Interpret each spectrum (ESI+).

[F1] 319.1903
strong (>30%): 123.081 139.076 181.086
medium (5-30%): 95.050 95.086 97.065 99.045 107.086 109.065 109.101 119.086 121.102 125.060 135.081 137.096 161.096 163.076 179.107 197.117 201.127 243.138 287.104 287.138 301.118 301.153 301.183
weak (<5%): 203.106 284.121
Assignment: Not annotated. Retention 3.7 min.

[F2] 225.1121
strong (>30%): 97.065 [C6H9O+] 99.045 [C5H7O2+] 109.065 [C7H9O+] 111.044 [C6H7O2+] 119.086 [C9H11+] 123.081 133.101 137.096 147.081 [C10H11O+ loss of C2H6O3] 161.096 [C11H13O+ loss of CH2O2 + H2O] 165.091 [C10H13O2+ loss of C2H4O2] 179.107 [C11H15O2+ loss of CH2O2] 189.091 [C12H13O2+ loss of 2 H2O] 207.101 225.110
medium (5-30%): 81.070 [C6H9+] 91.055 [C7H7+] 95.086 [C7H11+] 101.060 [C5H9O2+] 105.070 [C8H9+] 107.086 [C8H11+] 121.065 [C8H9O+] 121.101 125.060 [C7H9O2+] 135.044 [C8H7O2+ loss of C4H10O2] 151.075 [C9H11O2+ loss of C3H6O2] 167.070 [C9H11O3+ loss of C3H6O] 180.138
Assignment: Ion formula C12H17O4+; adduct and structure open. Retention 3.9 min.

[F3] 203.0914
strong (>30%): 111.044 [C6H7O2+ loss of C3H8O3] 125.060 [C7H9O2+ loss of C2H6O3]
medium (5-30%): 79.055 [C6H7+] 97.065 [C6H9O+] 99.081 [C6H11O+] 107.050 [C7H7O+ loss of C2H8O4] 117.055 [C5H9O3+ loss of C4H6O2] 135.044 [C8H7O2+ loss of CH8O3] 139.075 [C8H11O2+ loss of CH2O2 + H2O] 153.055 [C8H9O3+ loss of CH6O2] 157.086 [C8H13O3+ loss of CH2O2] 171.065 [C8H11O4+ loss of CH4O]
weak (<5%): 81.071 83.050 85.029 95.086 107.086 109.065 115.076 121.101 149.096 167.070 167.107 169.097 170.105
Assignment: Ion C9H15O5+, likely [M+H]+ of C9H14O5; structure open. Retention 3.7 min.

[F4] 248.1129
strong (>30%): 111.044 [C6H7O2+] 167.107 171.065 [C8H11O4+ loss of C2H7NO2] 185.117
medium (5-30%): 85.065 [C5H9O+] 93.070 [C7H9+] 97.065 [C6H9O+] 99.045 [C5H7O2+] 101.060 [C5H9O2+] 107.086 [C8H11+] 109.065 [C7H9O+] 113.060 [C6H9O2+] 121.102 125.060 [C7H9O2+] 125.096 135.044 [C8H7O2+] 135.081 139.075 [C8H11O2+] 149.096 153.055 [C8H9O3+ loss of C2H9NO3] 153.091 [C9H13O2+ loss of CH5NO4] 163.075 177.091 181.086 195.102 213.112 231.087 [C10H15O6+ loss of NH3] 231.122
Assignment: Ion C10H18NO6+, likely [M+NH4]+ of C10H14O6; structure open. Retention 4.2 min.

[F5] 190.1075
strong (>30%): 127.076 [C7H11O2+ loss of CH5NO2] 155.070 [C8H11O3+ loss of H2O + NH3]
medium (5-30%): 85.065 [C5H9O+] 95.050 [C6H7O+ loss of C2H9NO3] 113.060 [C6H9O2+ loss of C2H7NO2] 129.091 [C7H13O2+ loss of CH3NO2] 141.055 [C7H9O3+ loss of CH7NO] 155.106 173.081 [C8H13O4+ loss of NH3]
weak (<5%): 83.086 109.102 111.081 123.044 [C7H7O2+ loss of CH9NO2] 137.096
Assignment: Ion C8H16NO4+, likely [M+NH4]+ of C8H12O4; structure open. Retention 3.6 min.
Chance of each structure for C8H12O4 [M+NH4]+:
methyl 5,5-dimethyl-2-oxooxolane-3-carboxylate, COC(=O)C1CC(C)(C)OC1=O: 12%
methyl (2R,3R)-2,3-dimethyl-5-oxooxolane-2-carboxylate, COC(=O)C1(C)OC(=O)CC1C: 3%
other: 85%

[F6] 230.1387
strong (>30%): 99.044 [C5H7O2+] 155.070 [C8H11O3+ loss of C3H9NO] 177.091 [C11H13O2+ loss of 2 H2O + NH3] 195.102 [C11H15O3+ loss of H2O + NH3] 213.112 [C11H17O4+ loss of NH3]
medium (5-30%): 97.065 [C6H9O+] 107.086 [C8H11+] 109.065 [C7H9O+] 135.081 149.096 [C10H13O+ loss of CH7NO3] 153.091 [C9H13O2+ loss of C2H7NO2] 230.138 [C11H20NO4+ (precursor)]
weak (<5%): 93.070 95.050 111.081 113.060 121.101 167.107
Assignment: Ion formula C11H20NO4+; adduct and structure open. Class: Lactones. Retention 3.9 min.

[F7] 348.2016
strong (>30%): 109.065 [C7H9O+] 169.086 [C9H13O3+]
medium (5-30%): 81.070 [C6H9+] 101.060 [C5H9O2+] 111.044 [C6H7O2+] 123.081 124.112
weak (<5%): 121.101 127.076 [C7H11O2+] 141.091 147.065 151.075 185.081 187.096 267.159 295.154 313.128 313.165 [C16H25O6+ loss of H2O + NH3] 316.191 331.175
Assignment: Ion formula C16H30NO7+; adduct and structure open. Retention 4.1 min.

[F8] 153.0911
strong (>30%): 93.070 [C7H9+ loss of C2H4O2] 107.086 [C8H11+ loss of CH2O2] 111.081 [C7H11O+ loss of C2H2O] 125.096 135.081 153.091 [C9H13O2+ (precursor)]
medium (5-30%): 79.055 [C6H7+ loss of C3H6O2] 81.071 [C6H9+ loss of C3H4O2] 91.055 [C7H7+ loss of C2H6O2] 95.050 [C6H7O+ loss of C3H6O] 105.070 [C8H9+ loss of CH4O2] 109.065 [C7H9O+ loss of C2H4O] 109.102 [C8H13+ loss of CO2] 111.044 [C6H7O2+ loss of C3H6]
weak (<5%): 83.050 97.065 107.050 117.070 125.060 [C7H9O2+ loss of C2H4] 135.044
Assignment: Ion formula C9H13O2+; adduct and structure open. Retention 3.5 min.

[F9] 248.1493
strong (>30%): 103.039 [C4H7O3+] 107.086 [C8H11+] 113.060 [C6H9O2+] 117.055 [C5H9O3+] 129.091 [C7H13O2+] 135.081 149.096 [C10H13O+ loss of CH9NO4] 153.091 [C9H13O2+ loss of C2H9NO3] 163.075 [C10H11O2+ loss of CH11NO3] 177.091 [C11H13O2+ loss of H9NO3] 195.102 [C11H15O3+ loss of 2 H2O + NH3] 213.112 [C11H17O4+ loss of H2O + NH3]
medium (5-30%): 85.029 [C4H5O2+] 93.070 [C7H9+] 97.065 [C6H9O+] 99.045 [C5H7O2+] 109.065 [C7H9O+] 111.044 [C6H7O2+] 111.081 [C7H11O+] 123.081 151.112 [C10H15O+ loss of CH7NO4] 155.070 [C8H11O3+ loss of C3H11NO2] 167.107 [C10H15O2+ loss of CH7NO3] 171.065 [C8H11O4+ loss of C3H11NO] 171.102 [C9H15O3+ loss of C2H7NO2] 181.086 [C10H13O3+ loss of CH9NO2] 230.118 231.123 [C11H19O5+ loss of NH3]
Assignment: Ion C11H22NO5+, likely [M+NH4]+ of C11H18O5; structure open. Retention 3.9 min.

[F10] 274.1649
strong (>30%): 99.045 [C5H7O2+] 101.060 [C5H9O2+] 155.107 [C9H15O2+] 181.086 [C10H13O3+ loss of C3H11NO2] 239.091
medium (5-30%): 95.086 [C7H11+] 97.065 [C6H9O+] 103.039 [C4H7O3+] 109.102 [C8H13+] 111.044 [C6H7O2+] 123.081 125.060 [C7H9O2+] 135.081 137.096 151.076 153.055 175.112 [C12H15O+ loss of CH9NO4] 179.107 [C11H15O2+ loss of C2H9NO3] 193.086 [C11H13O3+ loss of C2H11NO2] 199.097 [C10H15O4+ loss of C3H9NO] 203.070 203.107 [C13H15O2+ loss of H9NO3] 211.097 [C11H15O4+ loss of C2H9NO] 221.082 221.117 [C13H17O3+ loss of 2 H2O + NH3] 239.128 [C13H19O4+ loss of H2O + NH3] 257.102 257.138 [C13H21O5+ loss of NH3]
Assignment: Ion formula C13H24NO5+; adduct and structure open. Retention 3.6 min.

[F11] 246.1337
strong (>30%): 111.044 [C6H7O2+] 123.081 151.075 [C9H11O2+ loss of C2H9NO3] 165.091 [C10H13O2+ loss of CH7NO3] 183.102 [C10H15O3+ loss of CH5NO2] 193.086 [C11H13O3+ loss of 2 H2O + NH3] 211.097 [C11H15O4+ loss of H2O + NH3] 229.107 [C11H17O5+ loss of NH3]
medium (5-30%): 95.086 [C7H11+] 99.045 [C5H7O2+] 105.070 [C8H9+] 107.086 [C8H11+] 109.065 [C7H9O+] 111.081 [C7H11O+] 119.086 [C9H11+] 121.101 133.065 [C9H9O+] 137.096 147.081 [C10H11O+ loss of CH9NO4] 153.055 [C8H9O3+ loss of C3H11NO2] 155.070 [C8H11O3+ loss of C3H9NO2] 161.060 [C10H9O2+ loss of CH11NO3] 169.050 [C8H9O4+ loss of C3H11NO] 169.086 [C9H13O3+ loss of C2H7NO2] 175.075 [C11H11O2+ loss of H9NO3] 179.070 [C10H11O3+ loss of CH9NO2] 197.081 [C10H13O4+ loss of CH7NO] 228.102
Assignment: Ion C11H20NO5+, likely [M+NH4]+ of C11H16O5; structure open. Retention 3.6 min.

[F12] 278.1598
strong (>30%): 109.065 [C7H9O+] 117.055 [C5H9O3+] 123.081 141.091 [C8H13O2+] 169.086 [C9H13O3+] 183.102 [C10H15O3+ loss of C2H9NO3] 197.117 [C11H17O3+ loss of CH7NO3]
medium (5-30%): 81.070 [C6H9+] 85.029 [C4H5O2+] 95.086 [C7H11+] 97.065 [C6H9O+] 101.060 [C5H9O2+] 103.039 [C4H7O3+] 111.044 [C6H7O2+] 115.076 [C6H11O2+] 119.086 [C9H11+] 155.107 [C9H15O2+] 159.102 [C8H15O3+] 165.091 [C10H13O2+] 175.075 [C11H11O2+] 211.097 [C11H15O4+ loss of CH9NO2] 225.112 [C12H17O4+ loss of 2 H2O + NH3] 243.123 [C12H19O5+ loss of H2O + NH3] 246.112 261.133 [C12H21O6+ loss of NH3]
weak (<5%): 147.081 [C10H11O+] 193.086 [C11H13O3+ loss of CH11NO3] 207.102 [C12H15O3+ loss of H9NO3]
Assignment: Ion formula C12H24NO6+; adduct and structure open. Retention 3.9 min.

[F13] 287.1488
strong (>30%): 101.060 [C5H9O2+] 103.039 [C4H7O3+] 109.065 [C7H9O+] 111.044 [C6H7O2+] 121.101 123.081 127.076 [C7H11O2+] 139.112 [C9H15O+] 165.091 [C10H13O2+] 167.107 [C10H15O2+] 169.086 [C9H13O3+]
medium (5-30%): 81.071 [C6H9+] 95.086 [C7H11+] 97.065 [C6H9O+] 119.086 [C9H11+] 123.117 125.060 [C7H9O2+] 149.096 [C10H13O+] 157.050 [C7H9O4+] 157.122 [C9H17O2+] 163.112 [C11H15O+] 183.102 [C10H15O3+] 185.117 [C10H17O3+] 187.112 [C13H15O+] 205.122 [C13H17O2+ loss of CH6O4] 223.132 233.117 [C14H17O3+ loss of 3 H2O] 251.128 [C14H19O4+ loss of 2 H2O]
Assignment: Ion formula C14H23O6+; adduct and structure open. Retention 3.9 min.

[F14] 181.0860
strong (>30%): 93.070 [C7H9+ loss of C3H4O3] 121.065 [C8H9O+ loss of C2H4O2] 123.081 135.081 139.076 [C8H11O2+ loss of C2H2O] 163.075 [C10H11O2+ loss of H2O] 181.086 [C10H13O3+ (precursor)]
medium (5-30%): 79.055 [C6H7+] 91.055 [C7H7+ loss of C3H6O3] 95.050 [C6H7O+ loss of C4H6O2] 95.086 [C7H11+ loss of C3H2O3] 97.065 [C6H9O+ loss of C4H4O2] 99.045 [C5H7O2+ loss of C5H6O] 105.070 [C8H9+ loss of C2H4O3] 107.086 [C8H11+ loss of C2H2O3] 109.065 [C7H9O+ loss of C3H4O2] 111.045 [C6H7O2+ loss of C4H6O] 111.081 [C7H11O+ loss of C3H2O2] 117.070 [C9H9+ loss of CH2O2 + H2O] 121.102 123.044 [C7H7O2+ loss of C3H6O] 125.096 135.117 137.096 138.068 [C8H10O2+•] 149.060 [C9H9O2+ loss of CH4O] 153.091 [C9H13O2+ loss of CO] 163.087
Assignment: Ion formula C10H13O3+; adduct and structure open. Retention 3.8 min.

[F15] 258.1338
strong (>30%): 107.086 [C8H11+] 111.044 [C6H7O2+] 153.091 [C9H13O2+] 177.091 [C11H13O2+ loss of CH7NO3] 181.086 [C10H13O3+ loss of C2H7NO2] 195.102 [C11H15O3+ loss of CH5NO2] 205.086 [C12H13O3+ loss of 2 H2O + NH3] 223.096 [C12H15O4+ loss of H2O + NH3] 241.107 [C12H17O5+ loss of NH3]
medium (5-30%): 95.050 [C6H7O+] 97.029 [C5H5O2+] 99.045 [C5H7O2+] 101.060 [C5H9O2+] 109.065 [C7H9O+] 109.102 [C8H13+] 123.081 125.096 135.080 139.075 [C8H11O2+] 149.096 [C10H13O+] 155.071 [C8H11O3+] 159.081 [C11H11O+ loss of CH9NO4] 163.075 [C10H11O2+ loss of C2H9NO3] 167.070 [C9H11O3+ loss of C3H9NO2] 180.111 187.075 [C12H11O2+ loss of H9NO3] 199.097 [C10H15O4+ loss of C2H5NO] 241.142
Assignment: Ion formula C12H20NO5+; adduct and structure open. Retention 3.8 min.

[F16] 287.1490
strong (>30%): 101.060 [C5H9O2+] 103.039 [C4H7O3+] 109.065 [C7H9O+] 111.044 [C6H7O2+] 121.101 123.081 127.076 [C7H11O2+] 139.112 [C9H15O+] 165.091 [C10H13O2+] 169.086 [C9H13O3+]
medium (5-30%): 81.071 [C6H9+] 85.029 [C4H5O2+] 97.065 [C6H9O+] 97.102 [C7H13+] 119.086 [C9H11+] 123.117 125.060 [C7H9O2+] 135.117 149.096 [C10H13O+] 157.122 [C9H17O2+] 163.112 [C11H15O+] 167.107 [C10H15O2+] 183.102 [C10H15O3+] 185.117 [C10H17O3+] 187.112 [C13H15O+] 205.122 [C13H17O2+ loss of CH6O4] 233.117 [C14H17O3+ loss of 3 H2O] 251.128 [C14H19O4+ loss of 2 H2O]
Assignment: Ion formula C14H23O6+; adduct and structure open. Retention 3.6 min.

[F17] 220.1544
strong (>30%): 101.060 [C5H9O2+] 111.044 [C6H7O2+] 125.060 [C7H9O2+ loss of C3H13NO2] 127.075 [C7H11O2+ loss of C3H11NO2] 139.112 [C9H15O+ loss of CH7NO3] 157.086 [C8H13O3+ loss of C2H9NO]
medium (5-30%): 81.070 [C6H9+] 97.065 [C6H9O+] 109.065 [C7H9O+] 115.076 [C6H11O2+] 117.055 [C5H9O3+] 121.101 123.117 135.044 138.128 139.075 [C8H11O2+ loss of C2H11NO2] 153.055 157.122 [C9H17O2+ loss of CH5NO2] 167.070 167.107 [C10H15O2+ loss of 2 H2O + NH3] 171.065 175.096 [C8H15O4+ loss of C2H7N] 185.081 185.117 [C10H17O3+ loss of H2O + NH3] 203.091
weak (<5%): 79.055 99.081 [C6H11O+] 143.070
Assignment: Ion C10H22NO4+, likely [M+NH4]+ of C10H18O4; structure open. Retention 3.5 min.

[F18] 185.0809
strong (>30%): 111.044 [C6H7O2+ loss of C3H6O2] 125.060 [C7H9O2+ loss of C2H4O2] 153.055 [C8H9O3+ loss of CH4O]
medium (5-30%): 79.055 [C6H7+] 81.071 [C6H9+] 85.029 [C4H5O2+] 85.065 [C5H9O+] 93.070 [C7H9+ loss of C2H4O4] 97.065 [C6H9O+ loss of C3H4O3] 107.050 [C7H7O+ loss of C2H6O3] 107.086 [C8H11+ loss of CH2O4] 109.065 [C7H9O+ loss of C2H4O3] 109.102 121.065 [C8H9O+ loss of CH2O2 + H2O] 121.101 125.096 135.044 [C8H7O2+ loss of CH6O2] 167.070 [C9H11O3+ loss of H2O] 167.107 185.081 [C9H13O4+ (precursor)]
weak (<5%): 83.050 95.050 95.086 111.081 123.081 139.075 [C8H11O2+ loss of CH2O2] 139.112 171.065
Assignment: Ion formula C9H13O4+; adduct and structure open. Retention 4.1 min.

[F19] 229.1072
strong (>30%): 109.065 [C7H9O+] 123.081 147.081 [C10H11O+ loss of CH6O4] 151.076 [C9H11O2+ loss of C2H6O3] 165.091 [C10H13O2+ loss of CH2O2 + H2O] 175.075 [C11H11O2+ loss of 3 H2O] 193.086 [C11H13O3+ loss of 2 H2O] 211.097 [C11H15O4+ loss of H2O]
medium (5-30%): 81.071 [C6H9+] 85.029 [C4H5O2+] 93.070 [C7H9+] 95.050 [C6H7O+] 95.086 [C7H11+] 97.065 [C6H9O+] 99.045 [C5H7O2+] 105.070 [C8H9+] 107.086 [C8H11+] 111.044 [C6H7O2+] 119.086 [C9H11+] 121.101 133.065 [C9H9O+ loss of C2H8O4] 135.081 149.096 [C10H13O+ loss of CH4O4] 153.055 [C8H9O3+ loss of C3H8O2] 169.086 [C9H13O3+ loss of C2H4O2] 179.071 [C10H11O3+ loss of CH6O2] 183.102 [C10H15O3+ loss of CH2O2] 229.104
Assignment: Ion formula C11H17O5+; adduct and structure open. Retention 3.5 min.

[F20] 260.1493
strong (>30%): 97.065 [C6H9O+] 99.044 [C5H7O2+] 109.065 [C7H9O+] 137.096 179.107 [C11H15O2+ loss of CH7NO3] 197.117 [C11H17O3+ loss of CH5NO2] 207.102 [C12H15O3+ loss of 2 H2O + NH3] 225.112 [C12H17O4+ loss of H2O + NH3] 243.123 [C12H19O5+ loss of NH3]
medium (5-30%): 95.086 [C7H11+] 101.060 [C5H9O2+] 109.101 [C8H13+] 111.044 [C6H7O2+] 119.086 [C9H11+] 123.081 133.101 155.107 [C9H15O2+] 161.096 [C11H13O+ loss of CH9NO4] 165.091 [C10H13O2+ loss of C2H9NO3] 167.070 [C9H11O3+ loss of C3H11NO2] 169.086 [C9H13O3+ loss of C3H9NO2] 183.102 [C10H15O3+ loss of C2H7NO2] 185.081 [C9H13O4+ loss of C3H9NO] 189.091 [C12H13O2+ loss of H9NO3] 260.147 [C12H22NO5+ (precursor)]
weak (<5%): 121.065 [C8H9O+] 139.075 [C8H11O2+] 147.080 [C10H11O+]
Assignment: Ion C12H22NO5+, likely [M+NH4]+ of C12H18O5; structure open. Retention 3.8 min.

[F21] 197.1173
strong (>30%): 123.081 139.075 [C8H11O2+ loss of C3H6O]
medium (5-30%): 95.086 [C7H11+] 97.065 [C6H9O+] 109.101 [C8H13+ loss of C3H4O3] 119.086 [C9H11+ loss of C2H6O3] 137.060 [C8H9O2+ loss of C3H8O] 137.096 151.075 [C9H11O2+ loss of C2H6O] 165.055 179.107 [C11H15O2+ loss of H2O]
weak (<5%): 85.029 93.070 109.065 [C7H9O+ loss of C4H8O2] 111.081 [C7H11O+ loss of C4H6O2] 121.065 133.101 151.112 155.070 161.096 179.070 197.117 [C11H17O3+ (precursor)]
Assignment: Ion formula C11H17O3+; adduct and structure open. Retention 4.0 min.

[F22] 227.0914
strong (>30%): 111.044 [C6H7O2+] 123.081 133.065 [C9H9O+ loss of C2H6O4] 135.044 [C8H7O2+ loss of C3H8O3] 153.055 [C8H9O3+ loss of C3H6O2] 167.070 [C9H11O3+ loss of C2H4O2] 177.055 [C10H9O3+ loss of CH6O2]
medium (5-30%): 79.055 [C6H7+] 95.050 [C6H7O+] 97.065 [C6H9O+] 99.045 [C5H7O2+] 105.070 [C8H9+] 107.050 [C7H7O+] 107.086 [C8H11+] 109.065 [C7H9O+] 121.101 125.060 [C7H9O2+] 139.075 [C8H11O2+ loss of C3H4O3] 145.101 149.060 [C9H9O2+ loss of C2H6O3] 149.096 [C10H13O+ loss of CH2O4] 151.075 [C9H11O2+ loss of C2H4O3] 163.112 167.107 191.107 209.081 [C11H13O4+ loss of H2O] 209.117 227.090 [C11H15O5+ (precursor)]
Assignment: Ion formula C11H15O5+; adduct and structure open. Retention 4.2 min.

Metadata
Source given for the study: environmental samples
MS platform: Q Exactive
Material: seawater dissolved organic matter
Extract: solid-phase extraction, PPL cartridge
Setting: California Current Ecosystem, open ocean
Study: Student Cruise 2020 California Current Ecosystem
Keywords: DOM, Ocean, CCE
